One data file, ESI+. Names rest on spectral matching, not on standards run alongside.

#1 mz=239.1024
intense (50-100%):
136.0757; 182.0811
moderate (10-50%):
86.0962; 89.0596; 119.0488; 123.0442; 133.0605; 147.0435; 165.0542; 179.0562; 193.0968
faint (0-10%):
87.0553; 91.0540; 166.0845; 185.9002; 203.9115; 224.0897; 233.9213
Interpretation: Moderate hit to Gly-Tyr, c1cc(O)ccc1CC(NC(=O)CN)C(=O)O; C11H14N2O4 as [M+H]+. The formula is firmer than the structure. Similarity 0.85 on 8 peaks. Eluted at 74 s.
Fragment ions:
- m/z 91.0540 C7H7+
- m/z 119.0488 C8H7O+
- m/z 123.0442 C7H7O2+
- m/z 136.0757 C8H10NO+
- m/z 147.0435 C9H7O2+ (C2H8N2O2 lost)
- m/z 165.0542 C9H9O3+ (C2H6N2O lost)
- m/z 182.0811 C9H12NO3+ (C2H3NO lost)
- m/z 193.0968 C10H13N2O2+ (CH2O2 lost)

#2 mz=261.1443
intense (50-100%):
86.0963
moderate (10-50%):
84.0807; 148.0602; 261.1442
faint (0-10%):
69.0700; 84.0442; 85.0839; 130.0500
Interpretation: Putatively Leu-Glu (C11H20N2O5, [M+H]+): CC(C)CC(N)C(=O)NC(CCC(=O)O)C(=O)O Regioisomers cannot be ruled out by MS2. Eluted at 75 s.
Fragment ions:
- m/z 69.0700 C5H9+
- m/z 84.0442 C4H6NO+
- m/z 84.0807 C5H10N+
- m/z 86.0963 C5H12N+
- m/z 130.0500 C5H8NO3+
- m/z 148.0602 C5H10NO4+
- m/z 261.1442 precursor

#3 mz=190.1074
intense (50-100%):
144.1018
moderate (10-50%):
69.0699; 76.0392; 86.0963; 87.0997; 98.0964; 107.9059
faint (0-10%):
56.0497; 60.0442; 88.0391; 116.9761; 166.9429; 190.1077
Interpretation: Ion formula C8H16NO4+; adduct and structure open. Confidence 0.92. Eluted at 74 s.
Fragment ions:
- m/z 56.0497 C3H6N+
- m/z 60.0442 C2H6NO+
- m/z 69.0699 C5H9+
- m/z 76.0392 C2H6NO2+
- m/z 86.0963 C5H12N+
- m/z 88.0391 C3H6NO2+
- m/z 98.0964 C6H12N+ (C2H4O4 lost)
- m/z 144.1018 C7H14NO2+ (CH2O2 lost)
- m/z 190.1077 precursor

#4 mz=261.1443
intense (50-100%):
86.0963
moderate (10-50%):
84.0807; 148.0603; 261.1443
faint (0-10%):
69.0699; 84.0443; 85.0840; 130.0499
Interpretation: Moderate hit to Leu-Glu, OC(=O)C(CCC(=O)O)NC(=O)C(N)CC(C)C; C11H20N2O5 as [M+H]+. The formula is firmer than the structure. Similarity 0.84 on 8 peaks. Eluted at 72 s.
Fragment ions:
- m/z 69.0699 C5H9+
- m/z 84.0443 C4H6NO+
- m/z 84.0807 C5H10N+
- m/z 86.0963 C5H12N+
- m/z 130.0499 C5H8NO3+
- m/z 148.0603 C5H10NO4+
- m/z 261.1443 precursor

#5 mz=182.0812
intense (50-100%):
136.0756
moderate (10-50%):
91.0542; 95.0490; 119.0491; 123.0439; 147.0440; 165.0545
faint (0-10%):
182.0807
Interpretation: Ion formula C9H12NO3+; adduct and structure open. Confidence 1.00. Eluted at 67 s.
Fragment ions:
- m/z 91.0542 C7H7+ (C2H5NO3 lost)
- m/z 95.0490 C6H7O+ (C3H5NO2 lost)
- m/z 119.0491 C8H7O+ (CH5NO2 lost)
- m/z 123.0439 C7H7O2+ (C2H5NO lost)
- m/z 136.0756 C8H10NO+ (CH2O2 lost)
- m/z 147.0440 C9H7O2+ (H2O + NH3 lost)
- m/z 165.0545 C9H9O3+ (NH3 lost)
- m/z 182.0807 precursor

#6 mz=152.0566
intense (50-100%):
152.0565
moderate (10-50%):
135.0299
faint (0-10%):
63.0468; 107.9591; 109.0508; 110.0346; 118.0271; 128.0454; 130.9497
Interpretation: Ion formula C5H6N5O+; adduct and structure open. Confidence 1.00. Eluted at 69 s.
Fragment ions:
- m/z 109.0508 C4H5N4+ (HNCO lost)
- m/z 110.0346 C4H4N3O+ (CH2N2 lost)
- m/z 135.0299 C5H3N4O+ (NH3 lost)
- m/z 152.0565 precursor

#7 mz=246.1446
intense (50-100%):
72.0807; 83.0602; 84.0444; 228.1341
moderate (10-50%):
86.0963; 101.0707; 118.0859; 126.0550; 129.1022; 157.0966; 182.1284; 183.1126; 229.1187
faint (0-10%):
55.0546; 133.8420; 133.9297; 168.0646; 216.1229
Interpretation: C10H20N3O4+; most likely C10H19N3O4 as [M+H]+. No structure assigned. Confidence 0.99. Eluted at 71 s.
Ranked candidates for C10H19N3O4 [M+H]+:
- Glutaminyl-Valine, CC(C)C(NC(=O)C(N)CCC(N)=O)C(=O)O 0.45
- none of these 0.55
Fragment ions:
- m/z 55.0546 C4H7+
- m/z 72.0807 C4H10N+
- m/z 83.0602 C4H7N2+
- m/z 84.0444 C4H6NO+
- m/z 86.0963 C5H12N+
- m/z 101.0707 C4H9N2O+
- m/z 118.0859 C5H12NO2+
- m/z 126.0550 C6H8NO2+
- m/z 129.1022 C6H13N2O+
- m/z 157.0966 C7H13N2O2+ (C3H7NO2 lost)
- m/z 168.0646 C8H10NO3+ (C2H10N2O lost)
- m/z 182.1284 C9H16N3O+ (CH2O2 + H2O lost)
- m/z 183.1126 C9H15N2O2+ (CH5NO2 lost)
- m/z 228.1341 C10H18N3O3+ (H2O lost)
- m/z 229.1187 C10H17N2O4+ (NH3 lost)

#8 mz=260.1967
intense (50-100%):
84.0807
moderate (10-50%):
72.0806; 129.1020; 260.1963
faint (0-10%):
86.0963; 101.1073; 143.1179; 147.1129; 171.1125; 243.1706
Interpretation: [M+H]+ of H-Lys-Leu-OH (C12H25N3O3); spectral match. CC(C)CC(NC(=O)C(N)CCCCN)C(=O)O Regioisomers cannot be ruled out by MS2. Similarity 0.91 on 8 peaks. Eluted at 75 s.
Fragment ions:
- m/z 84.0807 C5H10N+
- m/z 86.0963 C5H12N+
- m/z 101.1073 C5H13N2+
- m/z 129.1020 C6H13N2O+
- m/z 147.1129 C6H15N2O2+
- m/z 243.1706 C12H23N2O3+ (NH3 lost)
- m/z 260.1963 precursor

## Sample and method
Species: Mus musculus
Instrument: Q Exactive
Study: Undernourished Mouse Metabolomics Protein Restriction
